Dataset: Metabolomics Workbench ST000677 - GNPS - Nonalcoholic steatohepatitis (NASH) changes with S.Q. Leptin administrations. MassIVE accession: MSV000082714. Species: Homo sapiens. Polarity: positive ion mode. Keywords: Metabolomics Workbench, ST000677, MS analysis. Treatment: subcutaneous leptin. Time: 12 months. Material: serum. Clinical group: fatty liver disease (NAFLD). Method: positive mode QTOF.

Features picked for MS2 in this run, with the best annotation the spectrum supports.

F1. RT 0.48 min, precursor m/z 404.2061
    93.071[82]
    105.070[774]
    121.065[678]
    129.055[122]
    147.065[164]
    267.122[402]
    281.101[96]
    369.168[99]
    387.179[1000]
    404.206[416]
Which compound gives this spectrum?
C22H30NO6+; most likely C22H26O6 as [M+NH4]+. No structure assigned.
Ranked candidates for C22H26O6 [M+NH4]+: Cc1ccc(C2OC3COC(c4ccc(C)cc4)OC3C(C(O)CO)O2)cc1 0.47; Cc1cccc(C2OC3COC(c4cccc(C)c4)OC3C(C(O)CO)O2)c1 0.06; Cc1ccccc1C1OC2COC(c3ccccc3C)OC2C(C(O)CO)O1 0.05; Cc1ccc(C2OCC(C3OC(c4ccc(C)cc4)OC3C(O)CO)O2)cc1 0.04; other 0.38
Peak formulas, by exact mass: 93.071 C7H9+; 105.070 C8H9+; 121.065 C8H9O+; 129.055 C6H9O3+; 147.065 C6H11O4+; 267.122 C14H19O5+; 281.101 C14H17O6+; 369.168 C22H25O5+ loss of H2O + NH3; 387.179 C22H27O6+ loss of NH3; 404.206 precursor

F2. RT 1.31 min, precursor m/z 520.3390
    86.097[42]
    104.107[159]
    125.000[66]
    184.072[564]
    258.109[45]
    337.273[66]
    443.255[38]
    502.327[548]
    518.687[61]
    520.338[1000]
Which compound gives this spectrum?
Level 3: LPC 18:2 | C26H50NO7P | [M+H]+.
Peak formulas, by exact mass: 86.097 C5H12N+; 104.107 C5H14NO+; 125.000 C2H6O4P+; 184.072 C5H15NO4P+; 258.109 C8H21NO6P+; 337.273 C21H37O3+; 443.255 C23H40O6P+ loss of C3H11NO; 502.327 C26H49NO6P+ loss of H2O; 520.338 precursor

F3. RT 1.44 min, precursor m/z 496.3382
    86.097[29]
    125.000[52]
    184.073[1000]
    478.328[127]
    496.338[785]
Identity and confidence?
Ion formula C24H51NO7P+; adduct and structure open. Class: Glycerophospholipids.
Peak formulas, by exact mass: 125.000 C2H6O4P+; 184.073 C5H15NO4P+; 478.328 C24H49NO6P+ loss of H2O; 496.338 precursor

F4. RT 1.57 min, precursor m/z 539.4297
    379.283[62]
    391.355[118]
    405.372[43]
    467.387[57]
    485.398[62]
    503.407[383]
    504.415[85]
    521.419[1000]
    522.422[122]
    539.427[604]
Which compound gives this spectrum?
Tentative composition C32H59O6+.
Peak formulas, by exact mass: 379.283 C23H39O4+; 391.355 C26H47O2+; 405.372 C27H49O2+; 467.387 C32H51O2+ loss of H8O4; 485.398 C32H53O3+ loss of 3 H2O; 503.407 C32H55O4+ loss of 2 H2O; 521.419 C32H57O5+ loss of H2O; 539.427 precursor

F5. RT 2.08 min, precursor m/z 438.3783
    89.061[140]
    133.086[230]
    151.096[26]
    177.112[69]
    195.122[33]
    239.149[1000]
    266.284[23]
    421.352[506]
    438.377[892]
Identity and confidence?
C23H52NO6+; most likely C23H48O6 as [M+NH4]+. No structure assigned. Class: Organooxygen compounds.
Ranked candidates for C23H48O6 [M+NH4]+: 2-[2-[2-[2-(2-tridecoxyethoxy)ethoxy]ethoxy]ethoxy]ethanol, CCCCCCCCCCCCCOCCOCCOCCOCCOCCO 0.20; CCCCCCCCCCCC(C)OCCOCCOCCOCCOCCO (in silico) 0.08; CC(C)CC(C)CCCC(C)CCOCCOCCOCCOCCOCCO 0.03; other 0.69
Peak formulas, by exact mass: 239.149 C10H23O6+; 421.352 C23H49O6+ loss of NH3; 438.377 precursor

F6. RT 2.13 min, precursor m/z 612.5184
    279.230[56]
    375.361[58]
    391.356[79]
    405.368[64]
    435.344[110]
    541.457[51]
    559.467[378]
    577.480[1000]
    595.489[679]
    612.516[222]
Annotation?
C36H70NO6+; most likely C36H66O6 as [M+NH4]+. No structure assigned.
Peak formulas, by exact mass: 279.230 C18H31O2+; 375.361 C26H47O+; 391.356 C26H47O2+; 541.457 C36H61O3+ loss of H9NO3; 559.467 C36H63O4+ loss of 2 H2O + NH3; 577.480 C36H65O5+ loss of H2O + NH3; 595.489 C36H67O6+ loss of NH3; 612.516 precursor

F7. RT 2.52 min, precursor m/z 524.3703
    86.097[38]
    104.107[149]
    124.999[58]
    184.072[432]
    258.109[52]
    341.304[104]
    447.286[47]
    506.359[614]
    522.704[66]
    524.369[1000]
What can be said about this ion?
Level 3: LPC 18:0 | C26H54NO7P | [M+H]+.
Peak formulas, by exact mass: 86.097 C5H12N+; 104.107 C5H14NO+; 124.999 C2H6O4P+; 184.072 C5H15NO4P+; 258.109 C8H21NO6P+; 341.304 C21H41O3+; 447.286 C23H44O6P+ loss of C3H11NO; 506.359 C26H53NO6P+ loss of H2O; 524.369 precursor

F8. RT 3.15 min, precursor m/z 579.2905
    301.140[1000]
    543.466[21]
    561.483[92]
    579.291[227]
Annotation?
Ion formula C32H44NaO8+; adduct and structure open.
Peak formulas, by exact mass: 301.140 C16H22NaO4+; 579.291 precursor

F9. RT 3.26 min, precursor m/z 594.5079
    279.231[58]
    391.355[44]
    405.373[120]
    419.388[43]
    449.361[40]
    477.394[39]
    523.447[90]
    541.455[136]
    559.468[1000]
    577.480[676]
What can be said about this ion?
C36H68NO5+; most likely C36H64O5 as [M+NH4]+. No structure assigned.
Peak formulas, by exact mass: 279.231 C18H31O2+; 391.355 C26H47O2+; 405.373 C27H49O2+; 419.388 C28H51O2+; 523.447 C36H59O2+ loss of H9NO3; 559.468 C36H63O4+ loss of H2O + NH3; 577.480 C36H65O5+ loss of NH3

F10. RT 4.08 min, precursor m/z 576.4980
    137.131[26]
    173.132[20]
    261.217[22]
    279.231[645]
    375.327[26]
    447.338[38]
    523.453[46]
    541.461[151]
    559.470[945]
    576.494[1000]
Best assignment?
C36H66NO4+; most likely C36H62O4 as [M+NH4]+. No structure assigned. Class: Fatty Acyls.
Peak formulas, by exact mass: 279.231 C18H31O2+; 523.453 C36H59O2+ loss of 2 H2O + NH3; 541.461 C36H61O3+ loss of H2O + NH3; 559.470 C36H63O4+ loss of NH3; 576.494 precursor

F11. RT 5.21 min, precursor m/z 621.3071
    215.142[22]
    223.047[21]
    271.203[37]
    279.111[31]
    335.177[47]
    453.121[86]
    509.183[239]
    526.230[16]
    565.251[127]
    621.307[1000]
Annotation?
C33H51O7P2+; most likely C33H50O7P2 as [M+H]+. No structure assigned. Class: Benzene and substituted derivatives.
Ranked candidates for C33H50O7P2 [M+H]+: CC(C)(C)c1ccc(OP2OCC3(CO2)COP(=O)(Oc2ccc(C(C)(C)C)cc2C(C)(C)C)OC3)c(C(C)(C)C)c1 0.30; CC(C)(C)c1ccc(OP2(=O)OCC3(CO2)COP(=O)(c2ccc(C(C)(C)C)cc2C(C)(C)C)OC3)c(C(C)(C)C)c1 (in silico) 0.04; other 0.66
Peak formulas, by exact mass: 215.142 C15H19O+; 279.111 C8H25O6P2+; 453.121 C21H27O7P2+; 509.183 C25H35O7P2+; 621.307 precursor

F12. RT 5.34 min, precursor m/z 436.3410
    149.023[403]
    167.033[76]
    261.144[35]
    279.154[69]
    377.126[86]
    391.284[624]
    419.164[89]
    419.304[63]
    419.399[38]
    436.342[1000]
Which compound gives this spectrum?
C26H46NO4+; most likely C26H42O4 as [M+NH4]+. No structure assigned. Class: Benzene and substituted derivatives.
Peak formulas, by exact mass: 149.023 C8H5O3+; 167.033 C8H7O4+; 391.284 C24H39O4+ loss of C2H7N; 436.342 precursor

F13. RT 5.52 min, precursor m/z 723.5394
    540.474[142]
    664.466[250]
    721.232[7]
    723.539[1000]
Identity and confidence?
C39H77N2NaO6P+; most likely C39H77N2O6P as [M+Na]+. No structure assigned. Class: Sphingolipids.
Peak formulas, by exact mass: 664.466 C36H68NNaO6P+ loss of C3H9N; 723.539 precursor

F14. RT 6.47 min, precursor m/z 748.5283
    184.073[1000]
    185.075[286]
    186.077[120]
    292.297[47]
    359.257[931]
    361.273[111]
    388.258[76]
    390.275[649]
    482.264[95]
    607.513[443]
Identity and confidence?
Ion formula C43H75NO7P+; adduct and structure open. Class: Glycerophospholipids.
Peak formulas, by exact mass: 184.073 C5H15NO4P+; 359.257 C23H35O3+; 361.273 C23H37O3+; 388.258 C20H39NO4P+; 390.275 C20H41NO4P+; 482.264 C25H41NO6P+

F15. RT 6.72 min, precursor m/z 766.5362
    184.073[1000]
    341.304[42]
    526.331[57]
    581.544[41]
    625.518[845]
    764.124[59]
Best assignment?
Ion formula C43H77NO8P+; adduct and structure open. Class: Glycerophospholipids.
Peak formulas, by exact mass: 184.073 C5H15NO4P+; 341.304 C21H41O3+; 526.331 C28H49NO6P+; 625.518 C41H69O4+

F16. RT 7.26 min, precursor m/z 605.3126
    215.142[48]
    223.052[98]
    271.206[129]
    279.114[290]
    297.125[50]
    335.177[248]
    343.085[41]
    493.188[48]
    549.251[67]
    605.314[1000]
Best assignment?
[M+H]+ of C33H50O6P2. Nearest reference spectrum Bis (2,4-di-tert-butylphenyl) pentaerythritol diphosphite, CC(C)(C)c1ccc(OP2OCC3(CO2)COP(Oc2ccc(C(C)(C)C)cc2C(C)(C)C)OC3)c(C(C)(C)C)c1; the fit is partial, so an isomer is as likely.
Peak formulas, by exact mass: 215.142 C15H19O+; 223.052 C11H12O3P+; 271.206 C19H27O+; 335.177 C19H28O3P+; 605.314 precursor

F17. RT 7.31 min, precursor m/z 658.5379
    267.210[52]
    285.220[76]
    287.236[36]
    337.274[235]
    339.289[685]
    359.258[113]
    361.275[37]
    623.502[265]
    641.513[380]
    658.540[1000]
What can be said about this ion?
[M+NH4]+ of DG 38:6, C41H68O5 (rule-based lipid annotation). Sum composition; the individual chains are not resolved.
Peak formulas, by exact mass: 267.210 C20H27+; 285.220 C20H29O+; 287.236 C20H31O+; 337.274 C21H37O3+; 339.289 C21H39O3+; 359.258 C23H35O3+; 361.275 C23H37O3+; 623.502 C41H67O4+ loss of H2O + NH3; 641.513 C41H69O5+ loss of NH3; 658.540 precursor

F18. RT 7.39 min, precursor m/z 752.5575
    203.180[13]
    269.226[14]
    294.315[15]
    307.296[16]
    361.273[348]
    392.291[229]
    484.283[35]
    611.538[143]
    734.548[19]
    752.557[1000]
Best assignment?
Lipid PE O-38:5 (C43H78NO7P, [M+H]+); chains and positions are not fixed.
Peak formulas, by exact mass: 269.226 C20H29+; 294.315 C20H40N+; 361.273 C23H37O3+; 392.291 C20H43NO4P+; 484.283 C25H43NO6P+; 611.538 C41H71O3+; 734.548 C43H77NO6P+ loss of H2O; 752.557 precursor

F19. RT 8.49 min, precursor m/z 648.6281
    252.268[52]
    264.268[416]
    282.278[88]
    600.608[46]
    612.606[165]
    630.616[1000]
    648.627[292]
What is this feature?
Cer 18:1;O2/24:1, C42H81NO3, [M+H]+; ceramide by its class-specific fragments.
Peak formulas, by exact mass: 252.268 C17H34N+; 264.268 C18H34N+; 282.278 C18H36NO+; 600.608 C41H78NO+ loss of CH4O2; 612.606 C42H78NO+ loss of 2 H2O; 630.616 C42H80NO2+ loss of H2O; 648.627 precursor

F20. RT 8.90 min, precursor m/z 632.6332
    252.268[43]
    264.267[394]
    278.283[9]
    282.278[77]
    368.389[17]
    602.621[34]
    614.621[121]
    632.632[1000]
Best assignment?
Ion formula C42H82NO2+; adduct and structure open. Class: Sphingolipids.
Peak formulas, by exact mass: 252.268 C17H34N+; 264.267 C18H34N+; 282.278 C18H36NO+; 368.389 C24H50NO+; 602.621 C41H80NO+ loss of CH2O; 614.621 C42H80NO+ loss of H2O; 632.632 precursor

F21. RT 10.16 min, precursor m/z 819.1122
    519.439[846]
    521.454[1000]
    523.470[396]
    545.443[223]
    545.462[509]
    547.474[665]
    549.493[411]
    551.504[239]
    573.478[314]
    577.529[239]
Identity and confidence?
Unassigned.

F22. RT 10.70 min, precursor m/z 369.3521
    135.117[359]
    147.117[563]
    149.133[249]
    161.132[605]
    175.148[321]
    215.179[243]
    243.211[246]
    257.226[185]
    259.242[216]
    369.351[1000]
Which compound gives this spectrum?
Ion formula C27H45+; adduct and structure open. Class: Steroids and steroid derivatives.
Peak formulas, by exact mass: 135.117 C10H15+; 147.117 C11H15+; 149.133 C11H17+; 161.132 C12H17+; 175.148 C13H19+; 215.179 C16H23+; 243.211 C18H27+; 257.226 C19H29+; 259.242 C19H31+; 369.351 precursor
